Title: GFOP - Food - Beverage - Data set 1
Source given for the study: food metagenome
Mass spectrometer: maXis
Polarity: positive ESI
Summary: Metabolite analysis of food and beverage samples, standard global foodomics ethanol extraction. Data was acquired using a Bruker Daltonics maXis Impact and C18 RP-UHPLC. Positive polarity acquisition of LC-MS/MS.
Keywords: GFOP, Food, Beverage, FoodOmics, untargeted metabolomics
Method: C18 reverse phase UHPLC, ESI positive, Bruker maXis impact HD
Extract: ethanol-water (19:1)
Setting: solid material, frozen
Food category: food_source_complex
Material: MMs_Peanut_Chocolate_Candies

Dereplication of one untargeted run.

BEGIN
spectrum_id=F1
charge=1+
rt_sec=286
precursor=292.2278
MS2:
(107.0729,411)
(120.0811,1093) <C8H10N+>
(121.0891,293)
(134.0975,237)
(137.0708,517)
(144.0797,266)
(163.1362,1262) <C11H17N+•>
(176.1454,785)
(187.0753,398)
(246.2228,1372) <C17H28N+>
(247.2256,282)
(274.2174,6802) <C18H28NO+>
(275.2212,1497)
(292.2276,10000) <precursor>
END
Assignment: Ion C18H30NO2+, likely [M+H]+ of C18H29NO2; structure open. Confidence 0.98.

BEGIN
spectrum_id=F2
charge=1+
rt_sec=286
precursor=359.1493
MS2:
(123.0437,4900) <C7H7O2+>
(139.0392,1448) <C7H7O3+>
(147.0440,4714) <C9H7O2+>
(151.0393,10000) <C8H7O3+>
(152.0404,798)
(161.0604,822) <C10H9O2+>
(165.0556,2374) <C9H9O3+>
(177.0546,878) <C10H9O3+>
(179.0696,902)
(205.0897,742)
(207.0660,1764) <C11H11O4+>
(207.1023,4209) <C12H15O3+>
(208.1065,866)
(303.0854,2406)
END
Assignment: Ion C20H23O6+, likely [M+H]+ of C20H22O6; structure open. Confidence 0.95.
Chance of each structure for C20H22O6 [M+H]+: 0.08 8-Prenylcatechin, CC(C)=CCc1c(O)cc(O)c2c1OC(c1ccc(O)c(O)c1)C(O)C2; 0.04 6-Prenylcatechin, CC(C)=CCc1c(O)cc2c(c1O)CC(O)C(c1ccc(O)c(O)c1)O2; 0.88 none of these

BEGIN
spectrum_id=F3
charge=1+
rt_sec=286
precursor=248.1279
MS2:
(79.0544,620) <C6H7+>
(103.0548,2166) <C8H7+>
(107.0482,1165)
(110.0607,2131) <C6H8NO+>
(120.0770,938)
(128.0625,1729) <C10H8+•>
(131.0464,1074)
(142.0499,671) <C6H8NO3+>
(144.0814,1296) <C10H10N+>
(160.1118,10000) <C11H14N+>
(161.1142,933)
(184.1121,3120) <C13H14N+>
(202.1228,5405) <C13H16NO+>
(206.1163,909)
END
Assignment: Ion C14H18NO3+, likely [M+H]+ of C14H17NO3; structure open. Class: Carboxylic acids and derivatives. Confidence 0.95.
Chance of each structure for C14H17NO3 [M+H]+: 0.44 2-(4-oxopent-2-en-2-ylamino)-3-phenylpropanoic acid, CC(=O)C=C(C)NC(Cc1ccccc1)C(=O)O; 0.56 none of these

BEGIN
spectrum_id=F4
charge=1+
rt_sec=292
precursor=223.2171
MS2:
(109.0761,362)
(110.0837,2559)
(111.0879,246)
(124.0996,1011)
(140.1422,276)
(153.1385,9580) <C9H17N2+>
(154.1402,540)
(156.0904,236)
(165.1390,585) <C10H17N2+>
(167.1549,720) <C10H19N2+>
(223.2170,10000) <precursor>
END
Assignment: Ion C14H27N2+, likely [M+H]+ of C14H26N2; structure open. Confidence 0.91.

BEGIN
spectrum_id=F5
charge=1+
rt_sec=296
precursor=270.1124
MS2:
(115.0541,674) <C9H7+>
(141.0670,445)
(153.0197,428)
(155.0854,495) <C12H11+>
(165.0699,2749) <C13H9+>
(166.0736,420)
(167.0737,1672) <C12H9N+•>
(168.0791,367)
(180.0812,2920) <C13H10N+>
(181.0867,614)
(182.0963,10000) <C13H12N+>
(183.0999,1310)
(210.0911,2422) <C14H12NO+>
(242.1181,795) <C15H16NO2+>
END
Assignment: Ion C16H16NO3+, likely [M+H]+ of C16H15NO3; structure open. Confidence 0.94.

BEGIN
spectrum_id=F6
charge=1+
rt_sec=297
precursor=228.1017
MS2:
(115.0538,1396) <C9H7+>
(128.0616,1005) <C10H8+•>
(154.0652,1210) <C11H8N+>
(155.0865,909) <C12H11+>
(165.0695,1196) <C13H9+>
(167.0732,2556) <C12H9N+•>
(170.0589,1180)
(170.0959,1511) <C12H12N+>
(180.0803,1080) <C13H10N+>
(182.0961,9453) <C13H12N+>
(183.1022,1221)
(210.0914,10000) <C14H12NO+>
(211.0922,844)
(213.1015,1472)
END
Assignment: Ion C14H14NO2+, likely [M+H]+ of C14H13NO2; structure open. Confidence 0.96.

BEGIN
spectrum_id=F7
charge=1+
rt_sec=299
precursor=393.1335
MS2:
(91.0549,744) <C7H7+>
(119.0500,992) <C8H7O+>
(123.0446,4395) <C7H7O2+>
(145.0653,1074) <C10H9O+>
(147.0441,2974) <C9H7O2+>
(148.0481,431)
(163.0390,736) <C9H7O3+>
(165.0558,956) <C9H9O3+>
(171.0444,1052) <C11H7O2+>
(171.0799,1505) <C12H11O+>
(207.0656,722) <C11H11O4+>
(223.0764,430) <C15H11O2+>
(241.0860,10000) <C15H13O3+>
(242.0899,1464)
END
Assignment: Ion C23H21O6+, likely [M+H]+ of C23H20O6; structure open. Confidence 0.97.
Chance of each structure for C23H20O6 [M+H]+: 0.17 Oc1ccc(C2Oc3c(C=Cc4ccccc4)c(O)cc(O)c3CC2O)cc1O (in silico); 0.83 none of these

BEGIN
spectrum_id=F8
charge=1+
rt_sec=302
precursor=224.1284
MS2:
(80.0511,1498)
(90.0347,1344) <C6H4N+>
(108.0449,10000) <C6H6NO+>
(109.0512,2568)
(122.0599,3672) <C7H8NO+>
(123.0304,1434)
(123.0673,668)
(126.0549,1525) <C6H8NO2+>
(149.0850,1542)
(164.1073,8926) <C10H14NO+>
(165.1102,771)
(181.1340,1526)
(182.1182,2676) <C10H16NO2+>
(210.1131,1458) <C11H16NO3+>
END
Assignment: The ion is C12H18NO3+. Class: Pyridines and derivatives. Confidence 1.00.

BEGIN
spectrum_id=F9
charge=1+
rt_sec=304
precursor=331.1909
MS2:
(133.1053,616)
(145.1015,796) <C11H13+>
(155.0871,1216)
(157.1014,829) <C12H13+>
(159.1165,1313) <C12H15+>
(171.1174,992) <C13H15+>
(183.1178,1014) <C14H15+>
(197.1334,1003) <C15H17+>
(211.1470,1417)
(229.1202,796)
(239.1791,10000) <C18H23+>
(240.1831,1669)
(257.1906,682) <C18H25O+>
(285.1849,2671) <C19H25O2+>
END
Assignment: The ion is C20H27O4+. Confidence 1.00.

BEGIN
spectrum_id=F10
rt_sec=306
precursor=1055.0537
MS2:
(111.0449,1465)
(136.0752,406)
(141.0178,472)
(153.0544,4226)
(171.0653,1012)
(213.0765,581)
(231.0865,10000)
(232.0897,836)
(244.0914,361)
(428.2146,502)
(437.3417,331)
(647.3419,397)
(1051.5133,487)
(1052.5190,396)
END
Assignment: Unknown.

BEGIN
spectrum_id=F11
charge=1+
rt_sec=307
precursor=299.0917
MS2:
(105.0442,207)
(105.0727,251)
(107.0494,10000) <C7H7O+>
(108.0523,811)
(153.1021,218)
(192.0416,572)
(193.0500,6704) <C10H9O4+>
(194.0535,618)
(227.1561,201)
(299.0911,2118) <precursor>
END
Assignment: Ion C17H15O5+, likely [M+H]+ of C17H14O5; structure open. Class: Benzopyrans. Confidence 1.00.

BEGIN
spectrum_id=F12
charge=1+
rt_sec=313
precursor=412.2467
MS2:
(104.1076,2460) <C5H14NO+>
(125.0000,1232) <C2H6O4P+>
(184.0732,10000) <C5H15NO4P+>
(185.0777,804)
(229.1792,844)
(369.2141,501)
(412.2456,748) <precursor>
END
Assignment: Fragments are those of a lysophosphatidylcholine. Mass fits LPC 10:0, C18H38NO7P, as [M+H]+. Branching and the place of the chain on the backbone are not determined.
